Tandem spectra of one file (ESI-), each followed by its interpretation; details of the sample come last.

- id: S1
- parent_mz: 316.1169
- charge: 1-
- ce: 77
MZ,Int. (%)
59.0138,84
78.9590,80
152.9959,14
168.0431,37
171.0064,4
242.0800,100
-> The ion is C10H23NO8P-. Class: Glycerophospholipids. (p = 1.00). tR 419 s.

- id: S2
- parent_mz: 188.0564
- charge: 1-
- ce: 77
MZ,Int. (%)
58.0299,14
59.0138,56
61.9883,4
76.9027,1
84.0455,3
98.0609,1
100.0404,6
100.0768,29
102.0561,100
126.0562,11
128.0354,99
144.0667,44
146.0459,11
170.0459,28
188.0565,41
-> C7H11NO5, seen as [M-H]-. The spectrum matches N-acetyl-dl-glutamic acid, CC(O)=NC(CCC(=O)O)C(=O)O (MSI level 2). Regioisomers cannot be ruled out by MS2. Class: Organic acids and derivatives > Carboxylic acids and derivatives. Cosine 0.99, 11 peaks. tR 420 s.

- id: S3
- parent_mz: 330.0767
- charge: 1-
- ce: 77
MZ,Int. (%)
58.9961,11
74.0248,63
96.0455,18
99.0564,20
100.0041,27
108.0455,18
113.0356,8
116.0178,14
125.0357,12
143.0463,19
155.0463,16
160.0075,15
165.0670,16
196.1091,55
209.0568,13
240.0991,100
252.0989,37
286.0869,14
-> C12H16N3O6S-; most likely C12H17N3O6S as [M-H]-. No structure assigned. Class: Carboxylic acids and derivatives. (p = 0.99). tR 421 s.

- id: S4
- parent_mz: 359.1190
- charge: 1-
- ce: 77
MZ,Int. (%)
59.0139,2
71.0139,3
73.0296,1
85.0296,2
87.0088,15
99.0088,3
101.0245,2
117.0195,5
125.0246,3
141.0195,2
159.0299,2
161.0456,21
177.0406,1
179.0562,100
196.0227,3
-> The ion is C12H23O12-. Class: Organooxygen compounds. (p = 0.99). tR 425 s.

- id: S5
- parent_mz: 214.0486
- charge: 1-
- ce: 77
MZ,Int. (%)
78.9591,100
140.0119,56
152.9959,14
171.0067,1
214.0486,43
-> The ion is C5H13NO6P-. Class: Glycerophospholipids. (p = 1.00). tR 426 s.

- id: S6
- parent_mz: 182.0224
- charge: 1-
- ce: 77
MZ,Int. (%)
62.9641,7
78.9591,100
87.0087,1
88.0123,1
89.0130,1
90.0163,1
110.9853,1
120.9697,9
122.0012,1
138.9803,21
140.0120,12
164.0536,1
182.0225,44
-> C4H9NO5P-; most likely C4H10NO5P as [M-H]-. No structure assigned. (p = 0.99). tR 426 s.
Structure candidates for C4H10NO5P [M-H]-, most likely first: 43% 2-aminoethyl 2-oxoethyl hydrogen phosphate, NCCOP(=O)(O)OCC=O | 9% CC(=O)OP(=O)(O)OCCN (in silico) | 48% none of these

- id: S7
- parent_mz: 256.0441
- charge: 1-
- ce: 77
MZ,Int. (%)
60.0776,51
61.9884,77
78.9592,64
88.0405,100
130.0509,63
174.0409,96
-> The ion is C8H11NNaO7-. Another ion of the same compound would help confirm this. (p = 0.92). tR 427 s.

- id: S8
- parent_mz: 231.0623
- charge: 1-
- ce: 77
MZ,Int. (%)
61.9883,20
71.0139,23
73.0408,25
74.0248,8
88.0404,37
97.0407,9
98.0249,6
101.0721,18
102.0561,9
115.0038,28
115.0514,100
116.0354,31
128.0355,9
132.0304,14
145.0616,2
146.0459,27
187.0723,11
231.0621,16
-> The ion is C8H11N2O6-. (p = 0.98). tR 428 s.

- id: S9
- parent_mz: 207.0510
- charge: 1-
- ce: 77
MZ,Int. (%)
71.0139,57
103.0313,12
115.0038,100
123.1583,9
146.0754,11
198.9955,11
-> The ion is C7H11O7-. (p = 0.98). tR 432 s.

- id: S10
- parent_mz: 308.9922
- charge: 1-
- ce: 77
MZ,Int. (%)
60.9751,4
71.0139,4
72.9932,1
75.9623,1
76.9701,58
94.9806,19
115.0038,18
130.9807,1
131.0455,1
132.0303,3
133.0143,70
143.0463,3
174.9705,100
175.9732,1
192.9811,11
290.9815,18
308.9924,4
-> Best ion formula, uncertain: C9H9O10S-. (p = 0.51). tR 433 s.

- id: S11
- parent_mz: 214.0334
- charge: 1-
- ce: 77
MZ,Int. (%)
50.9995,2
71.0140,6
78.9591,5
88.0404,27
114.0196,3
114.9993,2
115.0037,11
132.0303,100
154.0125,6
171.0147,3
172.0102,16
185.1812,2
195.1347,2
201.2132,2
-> The ion is C6H9NNaO6-. Class: Carboxylic acids and derivatives. Another ion of the same compound would help confirm this. (p = 0.96). tR 436 s.

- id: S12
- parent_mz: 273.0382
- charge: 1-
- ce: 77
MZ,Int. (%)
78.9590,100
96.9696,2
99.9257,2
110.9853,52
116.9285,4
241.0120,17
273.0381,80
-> C7H14O9P-; most likely C7H15O9P as [M-H]-. No structure assigned. (p = 0.99). tR 439 s.
Structure candidates for C7H15O9P [M-H]-, most likely first: 47% COP(=O)(O)OC1C(O)C(O)C(O)C(O)C1O | 13% COP(=O)(O)OC1OC(CO)C(O)C(O)C1O | 4% COP(=O)(O)OCC1OC(O)C(O)C(O)C1O | 36% none of these

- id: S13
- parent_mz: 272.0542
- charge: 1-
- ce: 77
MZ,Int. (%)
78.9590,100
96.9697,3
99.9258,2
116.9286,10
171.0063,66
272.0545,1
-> C7H15NO8P-; most likely C7H16NO8P as [M-H]-. No structure assigned. (p = 0.99). tR 443 s.

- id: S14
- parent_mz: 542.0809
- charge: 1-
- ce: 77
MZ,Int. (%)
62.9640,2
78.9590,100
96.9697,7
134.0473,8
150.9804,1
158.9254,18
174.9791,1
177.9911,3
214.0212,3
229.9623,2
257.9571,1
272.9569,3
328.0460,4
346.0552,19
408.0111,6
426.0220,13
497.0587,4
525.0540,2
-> C14H22N7O12P2-; most likely C14H23N7O12P2 as [M-H]-. No structure assigned. Class: Purine nucleotides. (p = 0.91). tR 445 s.

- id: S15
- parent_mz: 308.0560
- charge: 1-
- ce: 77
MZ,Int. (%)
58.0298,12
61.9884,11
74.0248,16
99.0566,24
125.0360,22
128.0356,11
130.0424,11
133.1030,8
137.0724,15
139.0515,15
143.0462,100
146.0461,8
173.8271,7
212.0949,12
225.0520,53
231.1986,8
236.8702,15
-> Precursor ion composition C9H14N3O7S-; no structure assigned. tR 448 s.

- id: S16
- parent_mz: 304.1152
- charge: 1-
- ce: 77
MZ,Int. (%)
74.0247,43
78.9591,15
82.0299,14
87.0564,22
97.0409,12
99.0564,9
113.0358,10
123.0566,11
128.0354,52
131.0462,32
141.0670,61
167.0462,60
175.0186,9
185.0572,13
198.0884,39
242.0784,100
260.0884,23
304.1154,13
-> C11H18N3O7-; most likely C11H19N3O7 as [M-H]-. No structure assigned. (p = 0.99). tR 450 s.
Structure candidates for C11H19N3O7 [M-H]-, most likely first: 20% Glu-Thr-Gly, CC(O)C(NC(=O)C(N)CCC(=O)O)C(=O)NCC(=O)O | 9% gamma-Glu-Thr-Gly, CC(O)C(NC(=O)CCC(N)C(=O)O)C(=O)NCC(=O)O | 71% none of these

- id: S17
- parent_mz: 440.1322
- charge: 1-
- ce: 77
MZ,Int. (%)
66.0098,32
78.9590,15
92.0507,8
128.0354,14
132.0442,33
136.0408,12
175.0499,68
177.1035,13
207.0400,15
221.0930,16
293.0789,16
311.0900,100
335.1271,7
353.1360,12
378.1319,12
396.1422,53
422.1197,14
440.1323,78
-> Formula C19H19N7O6, ion [M-H]-. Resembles folic acid (Nc1nc(=O)c2nc(CNc3ccc(C(=O)NC(CCC(=O)O)C(=O)O)cc3)cnc2[nH]1) but not peak for peak; possibly an isomer. tR 454 s.

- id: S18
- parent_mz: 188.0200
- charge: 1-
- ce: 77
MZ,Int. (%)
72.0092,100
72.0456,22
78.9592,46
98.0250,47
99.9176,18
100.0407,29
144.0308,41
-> C6H6NO6-; most likely C6H7NO6 as [M-H]-. No structure assigned. Class: Carboxylic acids and derivatives. (p = 0.98). tR 456 s.

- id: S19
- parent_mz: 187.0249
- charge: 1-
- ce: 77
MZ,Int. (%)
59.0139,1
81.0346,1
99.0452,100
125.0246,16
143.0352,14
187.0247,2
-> The ion is C7H7O6-. (p = 1.00). tR 460 s.

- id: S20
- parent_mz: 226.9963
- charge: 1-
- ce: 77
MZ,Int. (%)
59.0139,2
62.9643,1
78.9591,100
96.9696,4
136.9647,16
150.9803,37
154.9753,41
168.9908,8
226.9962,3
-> C5H8O8P-; most likely C5H9O8P as [M-H]-. No structure assigned. (p = 0.99). tR 463 s.

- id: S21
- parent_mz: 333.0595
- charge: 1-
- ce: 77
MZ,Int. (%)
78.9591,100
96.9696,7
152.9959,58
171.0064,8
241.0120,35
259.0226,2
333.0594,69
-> C9H18O11P-; most likely C9H19O11P as [M-H]-. No structure assigned. (p = 0.99). tR 464 s.
Structure candidates for C9H19O11P [M-H]-, most likely first: 49% Glycerylphosphoinositol, O=P(O)(OCC(O)CO)OC1C(O)C(O)C(O)C(O)C1O | 7% O=P(O)(OCC(O)CO)OC1OC(CO)C(O)C(O)C1O | 3% O=P(O)(OC(CO)CO)OC1C(O)C(O)C(O)C(O)C1O (in silico) | 41% none of these

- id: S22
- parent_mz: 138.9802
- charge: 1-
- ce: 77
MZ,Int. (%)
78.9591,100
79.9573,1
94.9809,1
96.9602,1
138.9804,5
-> The ion is C2H4O5P-. (p = 1.00). tR 466 s.

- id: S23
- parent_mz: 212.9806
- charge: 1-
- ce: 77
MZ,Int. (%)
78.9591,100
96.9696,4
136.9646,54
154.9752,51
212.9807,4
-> C4H6O8P-; most likely C4H7O8P as [M-H]-. No structure assigned. Class: Organic phosphoric acids and derivatives. (p = 1.00). tR 470 s.
Structure candidates for C4H7O8P [M-H]-, most likely first: 49% 2-[carboxymethoxy(hydroxy)phosphoryl]oxyacetic acid, O=C(O)COP(=O)(O)OCC(=O)O | 22% [hydroxy-(2-hydroxyacetyl)oxyphosphoryl] 2-hydroxyacetate, O=C(CO)OP(=O)(O)OC(=O)CO | 29% none of these

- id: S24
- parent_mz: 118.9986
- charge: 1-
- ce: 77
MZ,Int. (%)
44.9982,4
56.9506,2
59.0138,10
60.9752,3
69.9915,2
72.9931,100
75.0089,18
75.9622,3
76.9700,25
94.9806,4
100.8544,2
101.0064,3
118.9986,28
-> The ion is C3H3O5-. (p = 1.00). tR 471 s.

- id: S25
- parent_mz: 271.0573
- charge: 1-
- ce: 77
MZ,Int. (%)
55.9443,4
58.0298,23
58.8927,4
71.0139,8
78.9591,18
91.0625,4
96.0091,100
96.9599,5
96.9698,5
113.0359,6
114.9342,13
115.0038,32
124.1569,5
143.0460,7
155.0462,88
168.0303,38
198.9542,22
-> The ion is C10H11N2O7-. (p = 0.99). tR 475 s.

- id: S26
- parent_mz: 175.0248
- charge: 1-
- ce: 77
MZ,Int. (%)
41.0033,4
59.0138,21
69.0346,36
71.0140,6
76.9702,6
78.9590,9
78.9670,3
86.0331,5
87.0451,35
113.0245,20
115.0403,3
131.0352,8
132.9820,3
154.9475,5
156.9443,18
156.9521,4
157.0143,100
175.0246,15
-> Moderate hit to Tricarballylic acid, O=C(O)CC(CC(=O)O)C(=O)O; C6H8O6 as [M-H]-. The formula is firmer than the structure. (Organic acids and derivatives / Carboxylic acids and derivatives). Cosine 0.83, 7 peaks. tR 475 s.

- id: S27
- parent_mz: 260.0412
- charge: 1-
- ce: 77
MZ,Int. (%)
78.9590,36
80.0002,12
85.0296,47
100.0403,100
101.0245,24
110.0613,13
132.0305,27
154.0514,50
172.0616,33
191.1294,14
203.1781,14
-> Formula only (level 4): C9H11NO8, [M-H]-. tR 475 s.

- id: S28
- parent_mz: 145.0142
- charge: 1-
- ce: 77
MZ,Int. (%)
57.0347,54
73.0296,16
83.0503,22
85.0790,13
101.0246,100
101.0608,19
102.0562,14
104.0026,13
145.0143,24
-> The ion is C5H5O5-. (p = 1.00). tR 484 s.

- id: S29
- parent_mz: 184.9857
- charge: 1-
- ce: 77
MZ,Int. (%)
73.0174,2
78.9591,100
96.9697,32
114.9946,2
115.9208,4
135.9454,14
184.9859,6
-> C3H6O7P-; most likely C3H7O7P as [M-H]-. No structure assigned. (p = 0.99). tR 485 s.
Structure candidates for C3H7O7P [M-H]-, most likely first: 30% 3-phosphoglyceric acid, O=C(O)C(O)COP(=O)(O)O | 16% 2-phosphoglyceric acid, O=C(O)C(CO)OP(=O)(O)O | 7% phosphono 2,3-dihydroxypropanoate, O=C(OP(=O)(O)O)C(O)CO | 47% none of these

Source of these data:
Organism or sample type: Mus musculus
Instrument: Thermo orbitrap exploris 240
Study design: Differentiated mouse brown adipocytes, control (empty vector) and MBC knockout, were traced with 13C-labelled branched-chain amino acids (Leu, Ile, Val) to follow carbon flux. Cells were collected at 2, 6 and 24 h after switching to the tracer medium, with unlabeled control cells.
Genotype: control (empty vector)
Treatment: 13C-labelled BCAA (Leu, Ile, Val) tracer
Time: 24 h
Material: differentiated brown adipocytes
Run details: Cell
Dataset: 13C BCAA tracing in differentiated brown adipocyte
